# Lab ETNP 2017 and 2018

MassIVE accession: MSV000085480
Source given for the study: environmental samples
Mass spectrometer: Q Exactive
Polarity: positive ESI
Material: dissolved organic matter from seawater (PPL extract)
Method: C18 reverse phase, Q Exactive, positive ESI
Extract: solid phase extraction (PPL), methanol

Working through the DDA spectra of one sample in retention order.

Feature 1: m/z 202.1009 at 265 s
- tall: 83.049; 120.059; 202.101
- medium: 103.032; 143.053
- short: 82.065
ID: C8H16N3OS+; most likely C8H15N3OS as [M+H]+. No structure assigned.
Peak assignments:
  83.049 = C5H7O+
  103.032 = C3H7N2S+
  120.059 = C3H10N3S+
  143.053 = C7H11OS+
  202.101 = C8H16N3OS+ (precursor)

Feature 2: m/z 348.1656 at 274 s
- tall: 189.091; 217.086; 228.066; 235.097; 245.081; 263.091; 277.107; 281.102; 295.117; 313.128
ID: C15H26NO8+; most likely C15H22O8 as [M+NH4]+. No structure assigned.
Peak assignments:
  189.091 = C12H13O2+
  217.086 = C13H13O3+
  235.097 = C13H15O4+
  245.081 = C14H13O4+
  263.091 = C14H15O5+
  277.107 = C15H17O5+
  281.102 = C14H17O6+
  295.117 = C15H19O6+
  313.128 = C15H21O7+

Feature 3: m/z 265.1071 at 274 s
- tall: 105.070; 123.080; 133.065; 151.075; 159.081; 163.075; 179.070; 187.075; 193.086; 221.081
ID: Composition C14H17O5+; not identified further.
Peak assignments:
  105.070 = C8H9+
  123.080 = C8H11O+
  133.065 = C9H9O+
  151.075 = C9H11O2+
  159.081 = C11H11O+
  163.075 = C10H11O2+
  179.070 = C10H11O3+
  187.075 = C12H11O2+
  193.086 = C11H13O3+
  221.081 = C12H13O4+

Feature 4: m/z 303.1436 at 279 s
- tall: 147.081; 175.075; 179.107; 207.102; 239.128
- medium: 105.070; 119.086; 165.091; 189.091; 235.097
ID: C14H23O7+; most likely C14H22O7 as [M+H]+. No structure assigned.
Peak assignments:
  105.070 = C8H9+
  119.086 = C9H11+
  147.081 = C10H11O+
  165.091 = C10H13O2+
  175.075 = C11H11O2+
  179.107 = C11H15O2+
  189.091 = C12H13O2+
  207.102 = C12H15O3+
  235.097 = C13H15O4+
  239.128 = C13H19O4+

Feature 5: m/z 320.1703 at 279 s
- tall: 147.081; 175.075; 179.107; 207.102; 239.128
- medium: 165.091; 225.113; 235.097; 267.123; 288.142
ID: C14H26NO7+; most likely C14H22O7 as [M+NH4]+. No structure assigned.
Peak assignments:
  147.081 = C10H11O+
  165.091 = C10H13O2+
  175.075 = C11H11O2+
  179.107 = C11H15O2+
  207.102 = C12H15O3+
  225.113 = C12H17O4+
  235.097 = C13H15O4+
  239.128 = C13H19O4+
  267.123 = C14H19O5+

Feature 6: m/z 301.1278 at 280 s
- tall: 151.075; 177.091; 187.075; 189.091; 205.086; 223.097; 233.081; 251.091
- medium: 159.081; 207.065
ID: C14H21O7+; most likely C14H20O7 as [M+H]+. No structure assigned.
Peak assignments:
  151.075 = C9H11O2+
  159.081 = C11H11O+
  177.091 = C11H13O2+
  187.075 = C12H11O2+
  189.091 = C12H13O2+
  205.086 = C12H13O3+
  207.065 = C11H11O4+
  223.097 = C12H15O4+
  233.081 = C13H13O4+
  251.091 = C13H15O5+

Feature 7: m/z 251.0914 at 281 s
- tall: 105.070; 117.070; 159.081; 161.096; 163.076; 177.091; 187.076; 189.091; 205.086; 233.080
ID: Composition C13H15O5+; not identified further. Co-elutes with 6, which gives this ion as a fragment: possibly formed in the source.
Peak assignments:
  105.070 = C8H9+
  117.070 = C9H9+
  159.081 = C11H11O+
  161.096 = C11H13O+
  163.076 = C10H11O2+
  177.091 = C11H13O2+
  187.076 = C12H11O2+
  189.091 = C12H13O2+
  205.086 = C12H13O3+
  233.080 = C13H13O4+

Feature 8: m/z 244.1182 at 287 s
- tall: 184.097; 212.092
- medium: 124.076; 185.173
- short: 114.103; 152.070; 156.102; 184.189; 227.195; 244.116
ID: C11H18NO5+; most likely C11H17NO5 as [M+H]+. No structure assigned. Class: Carboxylic acids and derivatives.
Peak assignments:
  124.076 = C7H10NO+
  152.070 = C8H10NO2+
  156.102 = C8H14NO2+
  184.097 = C9H14NO3+
  212.092 = C10H14NO4+
  244.116 = C11H18NO5+ (precursor)

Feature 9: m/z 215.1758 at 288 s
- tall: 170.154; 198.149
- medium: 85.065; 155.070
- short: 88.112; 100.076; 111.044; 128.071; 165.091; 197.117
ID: Composition C11H23N2O2+; not identified further. Class: Fatty Acyls.
Peak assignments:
  85.065 = C5H9O+
  88.112 = C5H14N+
  100.076 = C5H10NO+
  111.044 = C6H7O2+
  128.071 = C6H10NO2+
  170.154 = C10H20NO+
  198.149 = C11H20NO2+

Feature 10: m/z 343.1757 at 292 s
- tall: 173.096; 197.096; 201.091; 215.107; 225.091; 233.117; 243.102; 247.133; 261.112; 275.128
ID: C17H27O7+; most likely C17H26O7 as [M+H]+. No structure assigned.
Peak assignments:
  173.096 = C12H13O+
  197.096 = C14H13O+
  215.107 = C14H15O2+
  225.091 = C15H13O2+
  233.117 = C14H17O3+
  243.102 = C15H15O3+
  247.133 = C15H19O3+
  261.112 = C15H17O4+
  275.128 = C16H19O4+

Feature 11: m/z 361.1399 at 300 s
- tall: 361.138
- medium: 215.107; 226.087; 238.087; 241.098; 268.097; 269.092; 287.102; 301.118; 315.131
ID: C18H21N2O6+; most likely C18H20N2O6 as [M+H]+. No structure assigned.
Peak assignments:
  215.107 = C14H15O2+
  226.087 = C14H12NO2+
  238.087 = C15H12NO2+
  241.098 = C14H13N2O2+
  268.097 = C16H14NO3+
  269.092 = C15H13N2O3+
  287.102 = C15H15N2O4+
  301.118 = C16H17N2O4+
  361.138 = C18H21N2O6+ (precursor)

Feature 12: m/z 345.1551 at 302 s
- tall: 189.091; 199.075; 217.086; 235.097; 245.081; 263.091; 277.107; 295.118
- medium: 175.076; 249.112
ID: C16H25O8+; most likely C16H24O8 as [M+H]+. No structure assigned. Class: Carboxylic acids and derivatives.
Peak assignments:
  175.076 = C11H11O2+
  189.091 = C12H13O2+
  199.075 = C13H11O2+
  217.086 = C13H13O3+
  235.097 = C13H15O4+
  245.081 = C14H13O4+
  249.112 = C14H17O4+
  263.091 = C14H15O5+
  277.107 = C15H17O5+
  295.118 = C15H19O6+
